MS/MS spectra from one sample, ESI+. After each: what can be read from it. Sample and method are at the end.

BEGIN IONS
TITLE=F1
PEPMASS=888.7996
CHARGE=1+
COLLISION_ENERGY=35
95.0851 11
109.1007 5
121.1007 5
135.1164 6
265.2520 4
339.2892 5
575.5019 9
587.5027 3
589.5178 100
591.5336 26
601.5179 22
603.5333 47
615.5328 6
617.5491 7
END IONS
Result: Level 3: TG 53:3 | C56H102O6 | [M+NH4]+. Sum composition; the individual chains are not resolved. Eluted at 12.7 min.
Peak assignments: 95.0851: C7H11+ | 109.1007: C8H13+ | 121.1007: C9H13+ | 135.1164: C10H15+ | 265.2520: C18H33O+ | 339.2892: C21H39O3+ | 575.5019: C37H67O4+ | 589.5178: C38H69O4+ | 591.5336: C38H71O4+ | 601.5179: C39H69O4+ | 603.5333: C39H71O4+ | 615.5328: C40H71O4+ | 617.5491: C40H73O4+

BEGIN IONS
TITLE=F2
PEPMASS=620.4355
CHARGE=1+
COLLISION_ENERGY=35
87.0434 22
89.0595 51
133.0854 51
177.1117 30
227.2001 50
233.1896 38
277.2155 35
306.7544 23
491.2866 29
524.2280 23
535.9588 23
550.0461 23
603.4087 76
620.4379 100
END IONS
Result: Ion C32H62NO10+, likely [M+NH4]+ of C32H58O10; structure open. Estimated probability 0.93. Eluted at 12.7 min.
Ranked candidates for C32H58O10 [M+NH4]+: Igepal CA, CC(C)(C)CC(C)(C)c1ccc(OCCOCCOCCOCCOCCOCCOCCOCCOCCO)cc1, p=0.29 | CCCCCCCCc1ccc(OCCOCCOCCOCCOCCOCCOCCOCCOCCO)cc1, p=0.17 | CCCCCCCCc1ccccc1OCCOCCOCCOCCOCCOCCOCCOCCOCCO, p=0.03 | none of these, p=0.51
Peak assignments: 87.0434: C4H7O2+ | 89.0595: C4H9O2+ | 177.1117: C8H17O4+ | 227.2001: C14H27O2+ | 233.1896: C16H25O+ | 277.2155: C18H29O2+ | 603.4087: C32H59O10+ | 620.4379: C32H62NO10+ (precursor)

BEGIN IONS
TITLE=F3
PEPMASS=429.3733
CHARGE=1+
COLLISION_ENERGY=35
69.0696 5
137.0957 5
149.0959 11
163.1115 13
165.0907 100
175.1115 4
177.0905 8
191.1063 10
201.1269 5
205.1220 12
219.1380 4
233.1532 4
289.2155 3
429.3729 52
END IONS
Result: The ion is C29H49O2+. Class: Prenol lipids. Estimated probability 0.99. Eluted at 12.7 min.
Ranked candidates: Cc1c(C)c2c(c(C)c1O)C=CC(C)(CCCC(C)CCCC(C)CCCC(C)C)O2 as [M+H]+, p=0.12 | Tocopherylquinone, CC1=C(C)C(=O)C(CCC(C)(O)CCCC(C)CCCC(C)CCCC(C)C)=C(C)C1=O as [M+H-H2O]+, p=0.09 | Cc1c(C)c2c(c(C)c1O)CCC(C)(CCCC(C)CCCC(C)CCCC(C)(C)O)O2 as [M+H-H2O]+, p=0.04 | 13-hydroxy-alpha-tocopherol, Cc1c(C)c2c(c(C)c1O)CCC(C)(CCCC(C)CCCC(C)CCCC(C)CO)O2 as [M+H-H2O]+, p=0.03 | none of these, p=0.72
Peak assignments: 69.0696: C5H9+ | 137.0957: C9H13O+ | 149.0959: C10H13O+ | 163.1115: C11H15O+ | 165.0907: C10H13O2+ | 175.1115: C12H15O+ | 177.0905: C11H13O2+ | 191.1063: C12H15O2+ | 201.1269: C14H17O+ | 205.1220: C13H17O2+ | 429.3729: C29H49O2+ (precursor)

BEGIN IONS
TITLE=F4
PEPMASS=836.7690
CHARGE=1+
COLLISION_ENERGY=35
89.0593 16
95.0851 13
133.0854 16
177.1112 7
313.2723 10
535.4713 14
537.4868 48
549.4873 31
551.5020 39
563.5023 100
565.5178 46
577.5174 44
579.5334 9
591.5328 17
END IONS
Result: Level 3: TG 49:1 | C52H98O6 | [M+NH4]+. Eluted at 12.7 min.
Peak assignments: 95.0851: C7H11+ | 313.2723: C19H37O3+ | 535.4713: C34H63O4+ | 537.4868: C34H65O4+ | 549.4873: C35H65O4+ | 551.5020: C35H67O4+ | 563.5023: C36H67O4+ | 565.5178: C36H69O4+ | 577.5174: C37H69O4+ | 579.5334: C37H71O4+ | 591.5328: C38H71O4+

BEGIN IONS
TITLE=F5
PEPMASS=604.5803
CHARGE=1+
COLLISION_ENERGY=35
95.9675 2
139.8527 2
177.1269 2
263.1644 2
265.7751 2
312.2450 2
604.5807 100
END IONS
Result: No annotation. Eluted at 12.8 min.

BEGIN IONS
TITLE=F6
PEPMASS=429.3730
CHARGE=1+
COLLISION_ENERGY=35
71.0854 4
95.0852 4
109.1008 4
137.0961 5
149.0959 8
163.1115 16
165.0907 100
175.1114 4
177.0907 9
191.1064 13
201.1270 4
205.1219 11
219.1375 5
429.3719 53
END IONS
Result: The ion is C29H49O2+. Class: Prenol lipids. May be an in-source fragment. Estimated probability 0.99. Eluted at 12.8 min.
Peak assignments: 71.0854: C5H11+ | 95.0852: C7H11+ | 137.0961: C9H13O+ | 149.0959: C10H13O+ | 163.1115: C11H15O+ | 165.0907: C10H13O2+ | 177.0907: C11H13O2+ | 191.1064: C12H15O2+ | 205.1219: C13H17O2+ | 219.1375: C14H19O2+ | 429.3719: C29H49O2+ (precursor)

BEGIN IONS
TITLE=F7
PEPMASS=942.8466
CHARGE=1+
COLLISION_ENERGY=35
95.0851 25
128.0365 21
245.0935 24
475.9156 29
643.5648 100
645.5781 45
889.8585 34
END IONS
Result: Ion C60H112NO6+, likely [M+NH4]+ of C60H108O6; structure open. Class: Glycerolipids. Estimated probability 0.93. Eluted at 12.8 min.
Peak assignments: 95.0851: C7H11+ | 643.5648: C42H75O4+ | 645.5781: C42H77O4+

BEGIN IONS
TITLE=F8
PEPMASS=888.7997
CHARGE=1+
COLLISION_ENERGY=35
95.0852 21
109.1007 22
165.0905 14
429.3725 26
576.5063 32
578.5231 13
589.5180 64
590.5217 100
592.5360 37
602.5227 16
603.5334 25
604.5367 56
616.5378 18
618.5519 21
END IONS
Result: Lipid: TG 53:3 (C56H102O6, [M+NH4]+). Eluted at 12.8 min.
Peak assignments: 95.0852: C7H11+ | 109.1007: C8H13+ | 165.0905: C10H13O2+ | 429.3725: C29H49O2+ | 589.5180: C38H69O4+ | 603.5334: C39H71O4+

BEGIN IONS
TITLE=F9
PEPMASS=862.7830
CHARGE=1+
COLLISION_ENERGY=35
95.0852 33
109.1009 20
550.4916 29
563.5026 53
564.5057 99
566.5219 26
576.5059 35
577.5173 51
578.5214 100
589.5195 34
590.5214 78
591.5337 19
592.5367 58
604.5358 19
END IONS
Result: [M+NH4]+ of TG 51:2, C54H100O6 (rule-based lipid annotation). Only the total of carbons and double bonds is known. Eluted at 12.8 min.
Peak assignments: 95.0852: C7H11+ | 109.1009: C8H13+ | 563.5026: C36H67O4+ | 577.5173: C37H69O4+ | 591.5337: C38H71O4+

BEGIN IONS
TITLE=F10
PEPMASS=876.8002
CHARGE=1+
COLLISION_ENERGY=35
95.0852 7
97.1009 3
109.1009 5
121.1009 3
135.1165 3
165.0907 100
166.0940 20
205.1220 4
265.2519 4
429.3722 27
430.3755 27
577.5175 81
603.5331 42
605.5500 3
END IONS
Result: Ion C55H106NO6+, likely [M+NH4]+ of C55H102O6; structure open. Class: Glycerolipids. Estimated probability 0.97. Eluted at 12.8 min.
Peak assignments: 95.0852: C7H11+ | 109.1009: C8H13+ | 165.0907: C10H13O2+ | 265.2519: C18H33O+ | 429.3722: C29H49O2+ | 577.5175: C37H69O4+ | 603.5331: C39H71O4+

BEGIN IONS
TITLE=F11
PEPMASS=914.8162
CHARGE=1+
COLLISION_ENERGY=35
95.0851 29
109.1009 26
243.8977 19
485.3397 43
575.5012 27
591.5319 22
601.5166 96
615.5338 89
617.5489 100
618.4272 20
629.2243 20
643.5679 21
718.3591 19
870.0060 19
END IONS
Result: Lipid: TG 55:4 (C58H104O6, [M+NH4]+). Sum composition; the individual chains are not resolved. Eluted at 12.8 min.
Peak assignments: 95.0851: C7H11+ | 109.1009: C8H13+ | 575.5012: C37H67O4+ | 591.5319: C38H71O4+ | 601.5166: C39H69O4+ | 615.5338: C40H71O4+ | 617.5489: C40H73O4+

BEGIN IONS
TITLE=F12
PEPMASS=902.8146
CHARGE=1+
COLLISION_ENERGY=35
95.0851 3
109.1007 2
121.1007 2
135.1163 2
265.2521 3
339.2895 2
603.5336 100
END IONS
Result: triacylglycerol; TG 54:3; C57H104O6; [M+NH4]+. Eluted at 12.8 min.
Peak assignments: 603.5336: C39H71O4+

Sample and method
Source: Homo sapiens
Acquired on: Obitrap ID-X Tribrid
Decomposition stage: Skeletonised
Clinical group: deceased body donor
Method: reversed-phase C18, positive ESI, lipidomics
Material: tibial bone
Time: 219 days post-mortem
Dataset: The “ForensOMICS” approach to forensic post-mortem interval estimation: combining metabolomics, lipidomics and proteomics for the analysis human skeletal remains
